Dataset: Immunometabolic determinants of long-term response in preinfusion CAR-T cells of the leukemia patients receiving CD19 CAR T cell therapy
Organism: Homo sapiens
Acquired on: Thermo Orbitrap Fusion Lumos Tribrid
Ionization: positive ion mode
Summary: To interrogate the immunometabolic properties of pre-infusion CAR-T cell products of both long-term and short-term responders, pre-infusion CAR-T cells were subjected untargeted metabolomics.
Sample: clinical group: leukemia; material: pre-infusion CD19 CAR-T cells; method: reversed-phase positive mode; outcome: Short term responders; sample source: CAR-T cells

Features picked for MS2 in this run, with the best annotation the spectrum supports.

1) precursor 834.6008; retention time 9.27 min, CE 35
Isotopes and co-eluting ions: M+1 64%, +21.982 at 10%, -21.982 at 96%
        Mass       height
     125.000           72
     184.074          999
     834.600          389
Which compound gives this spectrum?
[M+H]+ of PC 40:6, C48H84NO8P (rule-based lipid annotation).
Assigned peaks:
- m/z 125.000 C2H6O4P+
- m/z 184.074 C5H15NO4P+
- m/z 834.600 precursor

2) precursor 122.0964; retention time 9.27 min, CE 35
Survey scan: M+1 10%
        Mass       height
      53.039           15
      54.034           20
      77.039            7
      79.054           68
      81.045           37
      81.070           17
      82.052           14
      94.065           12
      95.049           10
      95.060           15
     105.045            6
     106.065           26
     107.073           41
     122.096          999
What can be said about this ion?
Ion C8H12N+, likely [M+H]+ of C8H11N; structure open. Likely class: Pyridines and derivatives. (p = 1.00).
Chance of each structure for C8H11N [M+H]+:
- 2,4,6-Trimethylpyridine, Cc1cc(C)nc(C)c1, p=0.46
- 2,3,6-trimethylpyridine, Cc1ccc(C)c(C)n1, p=0.06
- none of these, p=0.48
Assigned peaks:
- m/z 53.039 C4H5+
- m/z 54.034 C3H4N+
- m/z 77.039 C6H5+
- m/z 79.054 C6H7+
- m/z 81.070 C6H9+
- m/z 94.065 C6H8N+
- m/z 106.065 C7H8N+
- m/z 107.073 C7H9N+•
- m/z 122.096 precursor

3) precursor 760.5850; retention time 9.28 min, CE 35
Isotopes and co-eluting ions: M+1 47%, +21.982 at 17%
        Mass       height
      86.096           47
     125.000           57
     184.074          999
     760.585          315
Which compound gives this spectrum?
Ion C42H83NO8P+, likely [M+H]+ of C42H82NO8P; structure open. (p = 0.94).
Assigned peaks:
- m/z 86.096 C5H12N+
- m/z 125.000 C2H6O4P+
- m/z 184.074 C5H15NO4P+
- m/z 760.585 precursor

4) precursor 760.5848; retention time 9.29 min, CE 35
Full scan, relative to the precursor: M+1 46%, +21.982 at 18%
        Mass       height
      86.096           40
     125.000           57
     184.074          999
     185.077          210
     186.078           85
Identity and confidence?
Lipid: PC 34:1 (C42H82NO8P, [M+H]+). Sum composition; the individual chains are not resolved.
Assigned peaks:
- m/z 125.000 C2H6O4P+
- m/z 184.074 C5H15NO4P+

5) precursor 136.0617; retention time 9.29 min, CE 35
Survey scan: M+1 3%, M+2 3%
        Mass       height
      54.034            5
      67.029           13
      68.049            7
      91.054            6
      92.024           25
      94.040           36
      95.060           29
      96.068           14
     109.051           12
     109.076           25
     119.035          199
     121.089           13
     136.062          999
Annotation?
Adenine, C5H5N5, [M+H]+, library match (level 2). SMILES Nc1ncnc2[nH]cnc12.
Assigned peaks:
- m/z 67.029 C3H3N2+
- m/z 92.024 C4H2N3+
- m/z 94.040 C4H4N3+
- m/z 109.051 C4H5N4+
- m/z 119.035 C5H3N4+
- m/z 136.062 precursor

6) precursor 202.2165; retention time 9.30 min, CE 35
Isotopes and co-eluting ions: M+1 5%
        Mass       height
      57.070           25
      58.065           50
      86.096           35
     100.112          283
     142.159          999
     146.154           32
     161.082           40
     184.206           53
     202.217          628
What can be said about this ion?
Ion C12H28NO+, likely [M+H]+ of C12H27NO; structure open. Likely class: Organonitrogen compounds. (p = 0.96).
Chance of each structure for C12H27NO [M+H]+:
- 4-(dibutylamino)butan-2-ol, CCCCN(CCCC)CCC(C)O (in silico), p=0.17
- none of these, p=0.83
Assigned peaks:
- m/z 58.065 C3H8N+
- m/z 100.112 C6H14N+
- m/z 142.159 C9H20N+
- m/z 184.206 C12H26N+
- m/z 202.217 precursor

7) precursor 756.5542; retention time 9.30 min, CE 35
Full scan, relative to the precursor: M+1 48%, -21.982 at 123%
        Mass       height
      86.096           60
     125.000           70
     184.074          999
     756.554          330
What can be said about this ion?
Ion C42H79NO8P+, likely [M+H]+ of C42H78NO8P; structure open. Likely class: Glycerophospholipids. (p = 0.95).
Assigned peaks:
- m/z 86.096 C5H12N+
- m/z 125.000 C2H6O4P+
- m/z 184.074 C5H15NO4P+
- m/z 756.554 precursor

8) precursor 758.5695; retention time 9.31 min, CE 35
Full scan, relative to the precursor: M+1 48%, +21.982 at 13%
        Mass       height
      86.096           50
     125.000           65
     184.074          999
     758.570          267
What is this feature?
Lipid PC 34:2 (C42H80NO8P, [M+H]+); chains and positions are not fixed. (p = 0.99).
Assigned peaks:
- m/z 86.096 C5H12N+
- m/z 125.000 C2H6O4P+
- m/z 184.074 C5H15NO4P+
- m/z 758.570 precursor

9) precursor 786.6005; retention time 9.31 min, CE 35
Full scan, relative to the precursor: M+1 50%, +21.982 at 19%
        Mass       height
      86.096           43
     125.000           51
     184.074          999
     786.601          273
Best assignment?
Composition C44H85NO8P+; not identified further. Likely class: Glycerophospholipids. (p = 1.00).
Assigned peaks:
- m/z 86.096 C5H12N+
- m/z 125.000 C2H6O4P+
- m/z 184.074 C5H15NO4P+
- m/z 786.601 precursor

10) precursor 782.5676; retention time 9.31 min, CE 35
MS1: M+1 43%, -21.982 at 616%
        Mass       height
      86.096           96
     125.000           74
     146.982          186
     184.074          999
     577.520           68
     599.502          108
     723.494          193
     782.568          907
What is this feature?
Composition C42H82NNaO8P+; not identified further. Likely class: Glycerophospholipids. (p = 0.97).
Assigned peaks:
- m/z 86.096 C5H12N+
- m/z 146.982 C2H5NaO4P+
- m/z 577.520 C37H69O4+
- m/z 723.494 C39H73NaO8P+
- m/z 782.568 precursor

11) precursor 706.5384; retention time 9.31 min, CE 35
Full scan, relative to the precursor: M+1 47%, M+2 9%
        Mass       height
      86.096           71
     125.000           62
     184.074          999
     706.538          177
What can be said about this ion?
Ion C38H77NO8P+, likely [M+H]+ of C38H76NO8P; structure open. Likely class: Glycerophospholipids. (p = 0.96).
Assigned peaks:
- m/z 86.096 C5H12N+
- m/z 125.000 C2H6O4P+
- m/z 184.074 C5H15NO4P+
- m/z 706.538 precursor

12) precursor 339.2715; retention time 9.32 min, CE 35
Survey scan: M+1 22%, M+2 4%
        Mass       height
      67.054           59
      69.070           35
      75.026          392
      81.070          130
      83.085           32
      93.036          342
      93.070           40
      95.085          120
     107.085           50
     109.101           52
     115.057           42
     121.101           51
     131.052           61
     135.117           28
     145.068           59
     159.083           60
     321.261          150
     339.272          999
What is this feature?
Precursor ion composition C21H39OS+; no structure assigned.
Assigned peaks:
- m/z 67.054 C5H7+
- m/z 69.070 C5H9+
- m/z 75.026 C3H7S+
- m/z 81.070 C6H9+
- m/z 83.085 C6H11+
- m/z 93.036 C3H9OS+
- m/z 93.070 C7H9+
- m/z 95.085 C7H11+
- m/z 107.085 C8H11+
- m/z 109.101 C8H13+
- m/z 115.057 C6H11S+
- m/z 121.101 C9H13+
- m/z 131.052 C6H11OS+
- m/z 135.117 C10H15+
- m/z 145.068 C7H13OS+
- m/z 159.083 C8H15OS+
- m/z 321.261 C21H37S+
- m/z 339.272 precursor

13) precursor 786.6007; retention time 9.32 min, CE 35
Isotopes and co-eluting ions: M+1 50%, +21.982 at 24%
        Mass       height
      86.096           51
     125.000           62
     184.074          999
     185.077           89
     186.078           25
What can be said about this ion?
Lipid: PC 36:2 (C44H84NO8P, [M+H]+).
Assigned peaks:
- m/z 86.096 C5H12N+
- m/z 125.000 C2H6O4P+
- m/z 184.074 C5H15NO4P+

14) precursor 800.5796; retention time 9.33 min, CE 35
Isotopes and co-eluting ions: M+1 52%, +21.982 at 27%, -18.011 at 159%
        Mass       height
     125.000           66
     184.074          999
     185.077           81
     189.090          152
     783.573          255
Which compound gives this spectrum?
Lipid PC 36:3;O (C44H82NO9P, [M+H]+); chains and positions are not fixed. (p = 0.94).
Assigned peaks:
- m/z 125.000 C2H6O4P+
- m/z 184.074 C5H15NO4P+
- m/z 189.090 C12H13O2+

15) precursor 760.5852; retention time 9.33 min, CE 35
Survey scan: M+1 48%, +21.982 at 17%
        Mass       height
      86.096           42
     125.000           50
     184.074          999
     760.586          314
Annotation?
Ion C42H83NO8P+, likely [M+H]+ of C42H82NO8P; structure open. Likely class: Glycerophospholipids. (p = 0.94).
Assigned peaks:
- m/z 86.096 C5H12N+
- m/z 125.000 C2H6O4P+
- m/z 184.074 C5H15NO4P+
- m/z 760.586 precursor

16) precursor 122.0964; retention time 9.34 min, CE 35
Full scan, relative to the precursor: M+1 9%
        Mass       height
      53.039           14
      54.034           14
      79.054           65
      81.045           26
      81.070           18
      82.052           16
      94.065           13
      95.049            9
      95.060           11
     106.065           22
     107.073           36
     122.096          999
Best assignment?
Ion C8H12N+, likely [M+H]+ of C8H11N; structure open. (p = 1.00).
Chance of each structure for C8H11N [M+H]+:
- 2,4,6-Trimethylpyridine, Cc1cc(C)nc(C)c1, p=0.46
- 2,3,6-trimethylpyridine, Cc1ccc(C)c(C)n1, p=0.06
- none of these, p=0.48
Assigned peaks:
- m/z 53.039 C4H5+
- m/z 54.034 C3H4N+
- m/z 79.054 C6H7+
- m/z 81.070 C6H9+
- m/z 94.065 C6H8N+
- m/z 106.065 C7H8N+
- m/z 107.073 C7H9N+•
- m/z 122.096 precursor

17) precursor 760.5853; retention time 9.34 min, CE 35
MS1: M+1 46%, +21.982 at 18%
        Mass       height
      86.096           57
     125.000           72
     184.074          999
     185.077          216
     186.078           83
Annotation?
Level 3: PC 34:1 | C42H82NO8P | [M+H]+.
Assigned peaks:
- m/z 86.096 C5H12N+
- m/z 125.000 C2H6O4P+
- m/z 184.074 C5H15NO4P+

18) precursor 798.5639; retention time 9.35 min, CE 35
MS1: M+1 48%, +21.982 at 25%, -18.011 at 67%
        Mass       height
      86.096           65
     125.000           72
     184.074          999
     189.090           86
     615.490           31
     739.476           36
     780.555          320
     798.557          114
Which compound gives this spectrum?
Lipid PC 36:4;O (C44H80NO9P, [M+H]+); chains and positions are not fixed. (p = 0.92).
Assigned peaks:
- m/z 86.096 C5H12N+
- m/z 125.000 C2H6O4P+
- m/z 184.074 C5H15NO4P+
- m/z 189.090 C12H13O2+
- m/z 780.555 C44H79NO8P+
- m/z 798.557 precursor

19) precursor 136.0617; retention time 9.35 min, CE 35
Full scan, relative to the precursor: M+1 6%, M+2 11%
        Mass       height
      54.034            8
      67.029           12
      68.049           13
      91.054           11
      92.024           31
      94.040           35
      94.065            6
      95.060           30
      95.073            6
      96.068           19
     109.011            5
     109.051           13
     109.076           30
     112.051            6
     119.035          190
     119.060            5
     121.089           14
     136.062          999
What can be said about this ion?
Composition C5H6N5+; not identified further. Likely class: Imidazopyrimidines. (p = 1.00).
Assigned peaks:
- m/z 54.034 C3H4N+
- m/z 67.029 C3H3N2+
- m/z 92.024 C4H2N3+
- m/z 94.040 C4H4N3+
- m/z 109.051 C4H5N4+
- m/z 119.035 C5H3N4+
- m/z 136.062 precursor

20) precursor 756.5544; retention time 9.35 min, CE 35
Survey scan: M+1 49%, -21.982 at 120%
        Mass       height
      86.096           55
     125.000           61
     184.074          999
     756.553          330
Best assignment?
Ion C42H79NO8P+, likely [M+H]+ of C42H78NO8P; structure open. Likely class: Glycerophospholipids. (p = 0.95).
Assigned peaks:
- m/z 86.096 C5H12N+
- m/z 125.000 C2H6O4P+
- m/z 184.074 C5H15NO4P+
- m/z 756.553 precursor

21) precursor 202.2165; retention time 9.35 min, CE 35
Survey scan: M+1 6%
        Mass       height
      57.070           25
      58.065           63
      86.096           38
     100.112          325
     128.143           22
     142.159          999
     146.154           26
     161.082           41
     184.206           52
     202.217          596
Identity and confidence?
Ion C12H28NO+, likely [M+H]+ of C12H27NO; structure open. Likely class: Organonitrogen compounds. (p = 0.97).
Chance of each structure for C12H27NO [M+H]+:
- 4-(dibutylamino)butan-2-ol, CCCCN(CCCC)CCC(C)O (in silico), p=0.17
- none of these, p=0.83
Assigned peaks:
- m/z 58.065 C3H8N+
- m/z 100.112 C6H14N+
- m/z 142.159 C9H20N+
- m/z 184.206 C12H26N+
- m/z 202.217 precursor

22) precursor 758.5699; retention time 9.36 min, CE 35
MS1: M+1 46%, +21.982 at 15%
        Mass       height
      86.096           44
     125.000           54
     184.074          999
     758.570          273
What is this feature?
Lipid PC 34:2 (C42H80NO8P, [M+H]+); chains and positions are not fixed. (p = 0.99).
Assigned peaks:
- m/z 86.096 C5H12N+
- m/z 125.000 C2H6O4P+
- m/z 184.074 C5H15NO4P+
- m/z 758.570 precursor

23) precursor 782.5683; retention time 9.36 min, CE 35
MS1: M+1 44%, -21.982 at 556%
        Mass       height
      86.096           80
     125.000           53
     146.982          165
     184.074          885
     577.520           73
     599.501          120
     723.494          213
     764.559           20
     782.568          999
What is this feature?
Composition C42H82NNaO8P+; not identified further. Likely class: Glycerophospholipids. (p = 0.97).
Assigned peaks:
- m/z 86.096 C5H12N+
- m/z 146.982 C2H5NaO4P+
- m/z 577.520 C37H69O4+
- m/z 723.494 C39H73NaO8P+
- m/z 782.568 precursor

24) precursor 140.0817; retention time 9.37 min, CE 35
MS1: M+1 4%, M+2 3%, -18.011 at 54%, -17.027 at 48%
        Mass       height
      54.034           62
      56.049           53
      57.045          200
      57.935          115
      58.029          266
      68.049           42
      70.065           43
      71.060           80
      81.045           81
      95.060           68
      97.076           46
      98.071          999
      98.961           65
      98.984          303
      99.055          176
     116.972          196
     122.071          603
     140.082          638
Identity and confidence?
Ion C6H10N3O+, likely [M+H]+ of C6H9N3O; structure open. Likely class: Organonitrogen compounds. (p = 0.97).
Chance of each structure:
- N-(3-methyl-1H-imidazol-3-ium-5-yl)acetamide, CC(=O)Nc1c[n+](C)c[nH]1 as [M+H]+, p=0.06
- N-(1-methylpyrazol-4-yl)acetamide, CC(=O)Nc1cnn(C)c1 as [M+H]+, p=0.06
- none of these, p=0.88
Assigned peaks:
- m/z 54.034 C3H4N+
- m/z 56.049 C3H6N+
- m/z 57.045 C2H5N2+
- m/z 58.029 C2H4NO+
- m/z 68.049 C4H6N+
- m/z 70.065 C4H8N+
- m/z 71.060 C3H7N2+
- m/z 81.045 C4H5N2+
- m/z 95.060 C5H7N2+
- m/z 97.076 C5H9N2+
- m/z 98.071 C4H8N3+
- m/z 99.055 C4H7N2O+
- m/z 122.071 C6H8N3+
- m/z 140.082 precursor

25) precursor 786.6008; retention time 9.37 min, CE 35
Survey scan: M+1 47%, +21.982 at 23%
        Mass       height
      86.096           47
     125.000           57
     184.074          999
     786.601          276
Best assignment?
Composition C44H85NO8P+; not identified further. (p = 1.00).
Assigned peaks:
- m/z 86.096 C5H12N+
- m/z 125.000 C2H6O4P+
- m/z 184.074 C5H15NO4P+
- m/z 786.601 precursor

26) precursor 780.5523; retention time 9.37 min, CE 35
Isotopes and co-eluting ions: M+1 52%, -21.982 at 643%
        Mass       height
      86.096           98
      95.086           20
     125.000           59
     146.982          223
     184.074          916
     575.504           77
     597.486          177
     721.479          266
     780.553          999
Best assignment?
Composition C42H80NNaO8P+; not identified further. Likely class: Glycerophospholipids. (p = 0.99).
Assigned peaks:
- m/z 86.096 C5H12N+
- m/z 146.982 C2H5NaO4P+
- m/z 575.504 C37H67O4+
- m/z 721.479 C39H71NaO8P+
- m/z 780.553 precursor

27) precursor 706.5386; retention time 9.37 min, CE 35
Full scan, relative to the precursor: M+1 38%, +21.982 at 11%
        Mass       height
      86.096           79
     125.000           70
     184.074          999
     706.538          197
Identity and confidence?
Ion C38H77NO8P+, likely [M+H]+ of C38H76NO8P; structure open. Likely class: Glycerophospholipids. (p = 0.97).
Assigned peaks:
- m/z 86.096 C5H12N+
- m/z 125.000 C2H6O4P+
- m/z 184.074 C5H15NO4P+
- m/z 706.538 precursor

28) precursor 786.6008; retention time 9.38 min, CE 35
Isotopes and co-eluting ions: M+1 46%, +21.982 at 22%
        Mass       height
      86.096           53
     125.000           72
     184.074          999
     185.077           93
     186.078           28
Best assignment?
Lipid: PC 36:2 (C44H84NO8P, [M+H]+).
Assigned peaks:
- m/z 86.096 C5H12N+
- m/z 125.000 C2H6O4P+
- m/z 184.074 C5H15NO4P+

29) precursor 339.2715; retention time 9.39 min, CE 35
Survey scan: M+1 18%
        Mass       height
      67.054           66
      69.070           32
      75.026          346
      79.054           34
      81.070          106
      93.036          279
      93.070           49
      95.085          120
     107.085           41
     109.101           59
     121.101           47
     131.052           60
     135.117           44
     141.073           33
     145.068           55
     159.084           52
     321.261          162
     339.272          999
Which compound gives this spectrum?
Formula only (level 4): ion C21H39OS+; adduct uncertain.
Assigned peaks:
- m/z 67.054 C5H7+
- m/z 69.070 C5H9+
- m/z 75.026 C3H7S+
- m/z 79.054 C6H7+
- m/z 81.070 C6H9+
- m/z 93.036 C3H9OS+
- m/z 93.070 C7H9+
- m/z 95.085 C7H11+
- m/z 107.085 C8H11+
- m/z 109.101 C8H13+
- m/z 121.101 C9H13+
- m/z 131.052 C6H11OS+
- m/z 135.117 C10H15+
- m/z 141.073 C8H13S+
- m/z 145.068 C7H13OS+
- m/z 159.084 C8H15OS+
- m/z 321.261 C21H37S+
- m/z 339.272 precursor
